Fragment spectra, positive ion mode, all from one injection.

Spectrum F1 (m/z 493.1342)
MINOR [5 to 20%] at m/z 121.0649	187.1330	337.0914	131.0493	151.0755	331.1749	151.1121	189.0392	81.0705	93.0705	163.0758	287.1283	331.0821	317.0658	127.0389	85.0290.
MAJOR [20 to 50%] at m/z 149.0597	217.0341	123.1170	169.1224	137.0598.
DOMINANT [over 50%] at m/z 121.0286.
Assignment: Ion formula C23H25O12+; adduct and structure open. Observed at 274 s.
Peak assignments: 337.0914: C16H17O8+ loss of C7H8O4; 331.0821: C17H15O7+ loss of C6H10O5; 317.0658: C16H13O7+ loss of C7H12O5; 287.1283: C17H19O4+; 217.0341: C8H9O7+; 189.0392: C7H9O6+; 169.1224: C10H17O2+; 163.0758: C10H11O2+; 151.1121: C10H15O+; 151.0755: C9H11O2+; 149.0597: C9H9O2+; 137.0598: C8H9O2+; 131.0493: C9H7O+; 127.0389: C6H7O3+; 123.1170: C9H15+; 121.0649: C8H9O+; 121.0286: C7H5O2+; 93.0705: C7H9+; 85.0290: C4H5O2+; 81.0705: C6H9+

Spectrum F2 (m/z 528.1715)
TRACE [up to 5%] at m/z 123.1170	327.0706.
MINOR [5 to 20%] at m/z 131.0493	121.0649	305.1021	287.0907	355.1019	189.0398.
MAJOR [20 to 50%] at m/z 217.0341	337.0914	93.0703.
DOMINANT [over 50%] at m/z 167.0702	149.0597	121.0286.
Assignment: Ion formula probably C23H30NO13+. Observed at 274 s.
Peak assignments: 355.1019: C16H19O9+ loss of C7H11NO4; 337.0914: C16H17O8+ loss of C7H13NO5; 327.0706: C14H15O9+; 305.1021: C16H17O6+; 287.0907: C16H15O5+; 217.0341: C8H9O7+; 189.0398: C7H9O6+; 167.0702: C9H11O3+; 149.0597: C9H9O2+; 131.0493: C9H7O+; 123.1170: C9H15+; 121.0649: C8H9O+; 121.0286: C7H5O2+; 93.0703: C7H9+

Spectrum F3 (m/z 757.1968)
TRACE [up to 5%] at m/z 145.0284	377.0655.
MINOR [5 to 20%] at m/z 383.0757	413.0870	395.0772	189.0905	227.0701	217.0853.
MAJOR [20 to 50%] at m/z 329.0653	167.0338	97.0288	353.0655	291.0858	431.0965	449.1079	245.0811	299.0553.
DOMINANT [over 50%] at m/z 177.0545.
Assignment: C36H37O18+; most likely C36H36O18 as [M+H]+. No structure assigned. Likely class: Flavonoids. Observed at 272 s.
Ranked candidates for C36H36O18 [M+H]+: 21% COc1cc(C=CC(=O)OCC2(O)COC(OC3C(c4c(O)cc5oc(-c6ccc(O)c(O)c6)cc(=O)c5c4O)OC(CO)C(O)C3O)C2O)ccc1O (in silico); 79% not listed
Peak assignments: 449.1079: C21H21O11+; 431.0965: C21H19O10+; 413.0870: C21H17O9+; 395.0772: C21H15O8+; 383.0757: C20H15O8+; 377.0655: C21H13O7+; 353.0655: C19H13O7+; 329.0653: C17H13O7+; 299.0553: C16H11O6+; 291.0858: C15H15O6+; 245.0811: C14H13O4+; 227.0701: C14H11O3+; 217.0853: C13H13O3+; 189.0905: C12H13O2+; 177.0545: C10H9O3+; 167.0338: C8H7O4+; 145.0284: C9H5O2+; 97.0288: C5H5O2+

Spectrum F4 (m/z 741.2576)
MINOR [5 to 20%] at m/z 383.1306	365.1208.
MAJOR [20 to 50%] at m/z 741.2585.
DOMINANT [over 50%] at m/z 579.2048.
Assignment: C32H46NaO18+; most likely C32H46O18 as [M+Na]+. No structure assigned. Observed at 268 s.
Peak assignments: 741.2585: precursor; 579.2048: C26H36NaO13+ loss of C6H10O5; 383.1306: C16H24NaO9+; 365.1208: C16H22NaO8+

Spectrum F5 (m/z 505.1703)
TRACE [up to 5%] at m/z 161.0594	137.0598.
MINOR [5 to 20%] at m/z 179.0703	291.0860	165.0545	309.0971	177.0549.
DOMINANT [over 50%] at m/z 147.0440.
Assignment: C25H29O11+; most likely C25H28O11 as [M+H]+. No structure assigned. Observed at 282 s.
Peak assignments: 309.0971: C15H17O7+ loss of C10H12O4; 291.0860: C15H15O6+; 179.0703: C10H11O3+; 177.0549: C10H9O3+; 165.0545: C9H9O3+; 161.0594: C10H9O2+; 147.0440: C9H7O2+; 137.0598: C8H9O2+

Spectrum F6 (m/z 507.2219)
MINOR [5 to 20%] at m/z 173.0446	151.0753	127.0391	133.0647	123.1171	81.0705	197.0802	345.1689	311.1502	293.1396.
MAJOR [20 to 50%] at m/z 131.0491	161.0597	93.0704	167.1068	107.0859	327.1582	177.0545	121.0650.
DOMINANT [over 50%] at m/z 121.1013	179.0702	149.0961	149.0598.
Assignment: Ion formula C26H35O10+; adduct and structure open. Observed at 268 s.
Peak assignments: 345.1689: C20H25O5+ loss of C6H10O5; 327.1582: C20H23O4+ loss of C6H12O6; 311.1502: C16H23O6+ loss of C10H12O4; 293.1396: C16H21O5+; 197.0802: C10H13O4+; 179.0702: C10H11O3+; 177.0545: C10H9O3+; 173.0446: C7H9O5+; 167.1068: C10H15O2+; 161.0597: C10H9O2+; 151.0753: C9H11O2+; 149.0961: C10H13O+; 149.0598: C9H9O2+; 133.0647: C9H9O+; 131.0491: C9H7O+; 127.0391: C6H7O3+; 123.1171: C9H15+; 121.1013: C9H13+; 121.0650: C8H9O+; 107.0859: C8H11+; 93.0704: C7H9+; 81.0705: C6H9+

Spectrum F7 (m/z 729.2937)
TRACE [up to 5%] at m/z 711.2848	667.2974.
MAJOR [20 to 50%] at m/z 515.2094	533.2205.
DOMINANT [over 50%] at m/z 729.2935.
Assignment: C32H50NaO17+; most likely C32H50O17 as [M+Na]+. No structure assigned. Another ion of the same compound would help confirm this. Observed at 275 s.
Peak assignments: 729.2935: precursor; 711.2848: C32H48NaO16+ loss of H2O; 667.2974: C31H48NaO14+ loss of CH2O3; 533.2205: C22H38NaO13+ loss of C10H12O4; 515.2094: C22H36NaO12+

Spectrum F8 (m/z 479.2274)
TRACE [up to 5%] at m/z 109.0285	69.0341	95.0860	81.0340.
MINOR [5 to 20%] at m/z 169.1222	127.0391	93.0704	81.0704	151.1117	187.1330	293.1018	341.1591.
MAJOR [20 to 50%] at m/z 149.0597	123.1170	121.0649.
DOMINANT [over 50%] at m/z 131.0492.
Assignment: Ion formula C25H35O9+; adduct and structure open. Observed at 270 s.
Peak assignments: 341.1591: C17H25O7+ loss of C8H10O2; 293.1018: C15H17O6+ loss of C10H18O3; 187.1330: C10H19O3+; 169.1222: C10H17O2+; 151.1117: C10H15O+; 149.0597: C9H9O2+; 131.0492: C9H7O+; 127.0391: C6H7O3+; 123.1170: C9H15+; 121.0649: C8H9O+; 109.0285: C6H5O2+; 95.0860: C7H11+; 93.0704: C7H9+; 81.0704: C6H9+; 81.0340: C5H5O+; 69.0341: C4H5O+

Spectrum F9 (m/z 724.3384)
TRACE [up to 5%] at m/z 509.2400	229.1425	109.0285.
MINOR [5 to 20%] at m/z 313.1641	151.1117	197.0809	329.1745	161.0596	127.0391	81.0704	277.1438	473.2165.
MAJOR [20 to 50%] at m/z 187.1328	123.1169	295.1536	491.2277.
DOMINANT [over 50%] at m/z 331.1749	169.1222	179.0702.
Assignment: C32H54NO17+; most likely C32H50O17 as [M+NH4]+. No structure assigned. Observed at 275 s.
Peak assignments: 331.1749: C16H27O7+; 329.1745: C20H25O4+; 313.1641: C16H25O6+; 295.1536: C16H23O5+; 277.1438: C16H21O4+; 229.1425: C12H21O4+; 197.0809: C10H13O4+; 187.1328: C10H19O3+; 179.0702: C10H11O3+; 169.1222: C10H17O2+; 161.0596: C10H9O2+; 151.1117: C10H15O+; 127.0391: C6H7O3+; 123.1169: C9H15+; 109.0285: C6H5O2+; 81.0704: C6H9+

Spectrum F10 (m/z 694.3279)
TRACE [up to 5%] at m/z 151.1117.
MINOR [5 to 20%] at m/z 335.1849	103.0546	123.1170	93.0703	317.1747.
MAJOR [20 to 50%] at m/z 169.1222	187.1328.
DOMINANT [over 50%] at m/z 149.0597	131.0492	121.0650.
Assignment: C31H52NO16+; most likely C31H48O16 as [M+NH4]+. No structure assigned. Likely class: Prenol lipids. Observed at 269 s.
Ranked candidates for C31H48O16 [M+NH4]+: 11% CC(=CCCC(C)CCOC1OC(CO)C(O)C(O)C1O)C(=O)OCC1=CC(O)C2C=COC(OC3OC(CO)C(O)C(O)C3O)C12 (in silico); 89% not listed
Peak assignments: 335.1849: C19H27O5+; 317.1747: C19H25O4+; 187.1328: C10H19O3+; 169.1222: C10H17O2+; 151.1117: C10H15O+; 149.0597: C9H9O2+; 131.0492: C9H7O+; 123.1170: C9H15+; 121.0650: C8H9O+; 103.0546: C8H7+; 93.0703: C7H9+

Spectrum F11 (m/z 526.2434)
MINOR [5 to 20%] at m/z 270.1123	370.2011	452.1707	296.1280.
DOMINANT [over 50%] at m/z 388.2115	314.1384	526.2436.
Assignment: Ion formula probably C29H36NO8+. Observed at 277 s.
Peak assignments: 526.2436: precursor; 452.1707: C25H26NO7+ loss of C4H10O; 388.2115: C22H30NO5+ loss of C7H6O3; 370.2011: C22H28NO4+ loss of C7H8O4; 314.1384: C18H20NO4+; 296.1280: C18H18NO3+; 270.1123: C16H16NO3+

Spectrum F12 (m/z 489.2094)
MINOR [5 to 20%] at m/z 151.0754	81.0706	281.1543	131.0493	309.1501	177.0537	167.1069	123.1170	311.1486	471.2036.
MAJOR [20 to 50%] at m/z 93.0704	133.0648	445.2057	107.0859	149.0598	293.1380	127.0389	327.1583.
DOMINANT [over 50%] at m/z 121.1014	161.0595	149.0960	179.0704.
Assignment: Ion formula C26H33O9+; adduct and structure open. Observed at 268 s.
Peak assignments: 471.2036: C26H31O8+ loss of H2O; 327.1583: C20H23O4+ loss of C6H10O5; 311.1486: C16H23O6+ loss of C10H10O3; 309.1501: C20H21O3+ loss of C6H12O6; 293.1380: C16H21O5+ loss of C10H12O4; 281.1543: C19H21O2+; 179.0704: C10H11O3+; 167.1069: C10H15O2+; 161.0595: C10H9O2+; 151.0754: C9H11O2+; 149.0960: C10H13O+; 149.0598: C9H9O2+; 133.0648: C9H9O+; 131.0493: C9H7O+; 127.0389: C6H7O3+; 123.1170: C9H15+; 121.1014: C9H13+; 107.0859: C8H11+; 93.0704: C7H9+; 81.0706: C6H9+

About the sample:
Species: Vitex agnus-castus
MS platform: Orbitrap Fusion
Material: leaf
Setting: botanical garden, adult live plants
Data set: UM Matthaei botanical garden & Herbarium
